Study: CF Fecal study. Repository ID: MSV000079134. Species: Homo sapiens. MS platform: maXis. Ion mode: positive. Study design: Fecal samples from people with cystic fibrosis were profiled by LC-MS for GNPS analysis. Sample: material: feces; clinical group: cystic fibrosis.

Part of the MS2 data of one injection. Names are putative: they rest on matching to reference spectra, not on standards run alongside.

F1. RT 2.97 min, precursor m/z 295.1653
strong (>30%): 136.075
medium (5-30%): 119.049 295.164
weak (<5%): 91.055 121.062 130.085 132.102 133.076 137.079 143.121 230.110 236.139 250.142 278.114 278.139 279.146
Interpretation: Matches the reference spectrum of H-Tyr-Leu-OH. Formula C15H22N2O4, ion [M+H]+, structure CC(C)CC(NC(=O)C(N)Cc1ccc(O)cc1)C(=O)O. Could also be H-Tyr-Ile-OH (CCC(C)C(NC(=O)C(N)Cc1ccc(O)cc1)C(=O)O).
Peak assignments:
- 91.055: C7H7+
- 119.049: C8H7O+ loss of C7H16N2O3
- 132.102: C6H14NO2+ loss of C9H9NO2
- 136.075: C8H10NO+ loss of C7H13NO3
- 278.139: C15H20NO4+ loss of NH3
- 295.164: precursor

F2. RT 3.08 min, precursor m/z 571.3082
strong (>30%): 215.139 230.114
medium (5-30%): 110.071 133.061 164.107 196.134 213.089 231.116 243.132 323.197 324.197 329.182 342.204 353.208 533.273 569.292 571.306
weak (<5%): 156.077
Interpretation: Likely formula C25H42N6O9 ([M+H]+, ion C25H43N6O9+). Likely class: Polypeptides. Confidence 0.94.
Ranked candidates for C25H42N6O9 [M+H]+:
- CCC(C)C(NC(=O)C(N)CCC(=O)O)C(=O)NC(C(=O)N1CCCC1C(=O)NC(CC(N)=O)C(=O)O)C(C)C (49%)
- something else (51%)
Peak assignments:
- 110.071: C5H8N3+
- 133.061: C4H9N2O3+
- 156.077: C6H10N3O2+
- 164.107: C10H14NO+
- 196.134: C11H18NO2+
- 213.089: C10H9N6+
- 215.139: C10H19N2O3+
- 230.114: C9H16N3O4+
- 243.132: C9H17N5O3+•
- 323.197: C17H27N2O4+
- 342.204: C16H28N3O5+
- 353.208: C18H29N2O5+
- 571.306: precursor

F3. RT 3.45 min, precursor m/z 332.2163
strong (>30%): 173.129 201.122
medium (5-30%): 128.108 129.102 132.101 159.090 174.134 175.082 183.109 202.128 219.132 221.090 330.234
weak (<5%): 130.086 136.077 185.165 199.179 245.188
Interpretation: Likely formula C15H29N3O5 ([M+H]+, ion C15H30N3O5+). Likely class: Carboxylic acids and derivatives. Confidence 0.96.
Ranked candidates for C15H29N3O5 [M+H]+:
- Ser-Leu-Leu, CC(C)CC(NC(=O)C(CC(C)C)NC(=O)C(N)CO)C(=O)O (23%)
- Ser-Leu-Ile, CCC(C)C(NC(=O)C(CC(C)C)NC(=O)C(N)CO)C(=O)O (9%)
- Ser-Ile-Leu, CCC(C)C(NC(=O)C(N)CO)C(=O)NC(CC(C)C)C(=O)O (7%)
- Ser-Ile-Ile, CCC(C)C(NC(=O)C(NC(=O)C(N)CO)C(C)CC)C(=O)O (5%)
- something else (56%)
Peak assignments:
- 129.102: C6H13N2O+
- 130.086: C6H12NO2+
- 136.077: C8H10NO+ loss of C7H20N2O4
- 173.129: C8H17N2O2+ loss of C7H13NO3
- 185.165: C10H21N2O+ loss of C5H9NO4
- 201.122: C9H17N2O3+ loss of C6H13NO2

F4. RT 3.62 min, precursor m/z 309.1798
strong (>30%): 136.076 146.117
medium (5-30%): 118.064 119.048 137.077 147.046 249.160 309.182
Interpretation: Likely formula C16H24N2O4 ([M+H]+, ion C16H25N2O4+). Confidence 0.96.
Peak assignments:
- 136.076: C8H10NO+ loss of C8H15NO3
- 146.117: C7H16NO2+ loss of C9H9NO2
- 249.160: C14H21N2O2+ loss of C2H4O2
- 309.182: precursor

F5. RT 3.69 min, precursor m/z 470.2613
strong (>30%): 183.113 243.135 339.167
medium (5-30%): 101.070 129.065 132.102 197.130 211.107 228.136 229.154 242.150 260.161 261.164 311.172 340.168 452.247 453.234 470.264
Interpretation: Likely formula C21H35N5O7 ([M+H]+, ion C21H36N5O7+). Likely class: Polypeptides. Confidence 0.96.
Ranked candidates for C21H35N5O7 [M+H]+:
- CC(C)CC(NC(=O)C(CCC(N)=O)NC(=O)C(NC(=O)C1CCC(=O)N1)C(C)C)C(=O)O (in silico) (12%)
- CCC(C)C(NC(=O)C(CCC(N)=O)NC(=O)C(NC(=O)C1CCC(=O)N1)C(C)C)C(=O)O (in silico) (7%)
- something else (81%)
Peak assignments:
- 129.065: C5H9N2O2+
- 132.102: C6H14NO2+
- 183.113: C9H15N2O2+
- 211.107: C10H15N2O3+
- 229.154: C11H21N2O3+
- 242.150: C11H20N3O3+
- 243.135: C11H19N2O4+
- 260.161: C11H22N3O4+
- 311.172: C14H23N4O4+ loss of C7H13NO3
- 339.167: C15H23N4O5+ loss of C6H13NO2
- 453.234: C21H33N4O7+ loss of NH3
- 470.264: precursor

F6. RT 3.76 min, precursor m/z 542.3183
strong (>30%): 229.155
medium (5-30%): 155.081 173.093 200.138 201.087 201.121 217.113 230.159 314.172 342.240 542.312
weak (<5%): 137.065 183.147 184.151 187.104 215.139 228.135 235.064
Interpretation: Likely formula C25H43N5O8 ([M+H]+, ion C25H44N5O8+). Confidence 0.93.
Peak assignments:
- 155.081: C7H11N2O2+
- 173.093: C7H13N2O3+
- 201.087: C8H13N2O4+
- 215.139: C10H19N2O3+
- 228.135: C10H18N3O3+
- 229.155: C11H21N2O3+
- 342.240: C17H32N3O4+
- 542.312: precursor

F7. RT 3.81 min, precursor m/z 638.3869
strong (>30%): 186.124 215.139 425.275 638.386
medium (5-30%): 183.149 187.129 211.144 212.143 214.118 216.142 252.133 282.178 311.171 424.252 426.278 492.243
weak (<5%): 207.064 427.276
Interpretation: Likely formula C30H51N7O8 ([M+H]+, ion C30H52N7O8+). Likely class: Polypeptides. Confidence 0.90.
Peak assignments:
- 183.149: C10H19N2O+
- 186.124: C8H16N3O2+
- 207.064: C11H11O4+
- 211.144: C11H19N2O2+
- 212.143: C15H18N+
- 214.118: C9H16N3O3+
- 215.139: C10H19N2O3+
- 424.252: C15H34N7O7+
- 425.275: C21H37N4O5+
- 492.243: C23H34N5O7+ loss of C7H18N2O
- 638.386: precursor

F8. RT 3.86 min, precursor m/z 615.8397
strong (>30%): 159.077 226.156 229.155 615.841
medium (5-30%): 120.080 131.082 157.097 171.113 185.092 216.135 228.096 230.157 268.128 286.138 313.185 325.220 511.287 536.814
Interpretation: No confident match or formula.

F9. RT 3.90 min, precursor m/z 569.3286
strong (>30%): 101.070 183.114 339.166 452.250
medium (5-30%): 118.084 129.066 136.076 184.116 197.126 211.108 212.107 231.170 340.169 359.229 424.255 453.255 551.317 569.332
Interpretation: No confident match or formula.

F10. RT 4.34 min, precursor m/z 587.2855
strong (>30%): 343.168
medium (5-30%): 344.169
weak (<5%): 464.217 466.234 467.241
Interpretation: Likely formula C33H38N4O6 ([M+H]+, ion C33H39N4O6+). Confidence 0.98.
Ranked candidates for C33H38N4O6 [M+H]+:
- C=CC1=C(C)C(Cc2[nH]c(C=C3N=C(CC4NC(=O)C(C)=C4C=C)C(C)=C3CCC(=O)O)c(CCC(=O)O)c2C)NC1=O (in silico) (13%)
- something else (87%)

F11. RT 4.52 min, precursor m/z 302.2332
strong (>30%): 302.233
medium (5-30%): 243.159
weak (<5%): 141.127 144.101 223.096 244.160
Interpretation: The ion is C16H32NO4+. Likely class: Fatty Acyls. Confidence 0.99.
Peak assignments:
- 141.127: C9H17O+ loss of C7H15NO3
- 243.159: C13H23O4+ loss of C3H9N
- 302.233: precursor

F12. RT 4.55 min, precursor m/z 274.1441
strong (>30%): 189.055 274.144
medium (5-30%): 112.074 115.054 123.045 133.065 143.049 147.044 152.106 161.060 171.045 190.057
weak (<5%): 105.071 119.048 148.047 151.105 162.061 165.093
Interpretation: The ion is C16H20NO3+. Confidence 1.00.
Peak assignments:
- 105.071: C8H9+ loss of C8H11NO3
- 115.054: C9H7+ loss of C7H13NO3
- 119.048: C8H7O+ loss of C8H13NO2
- 133.065: C9H9O+ loss of C7H11NO2
- 143.049: C10H7O+ loss of C6H13NO2
- 147.044: C9H7O2+ loss of C7H13NO
- 152.106: C9H14NO+ loss of C7H6O2
- 161.060: C10H9O2+ loss of C6H11NO
- 189.055: C11H9O3+ loss of C5H11N
- 274.144: precursor
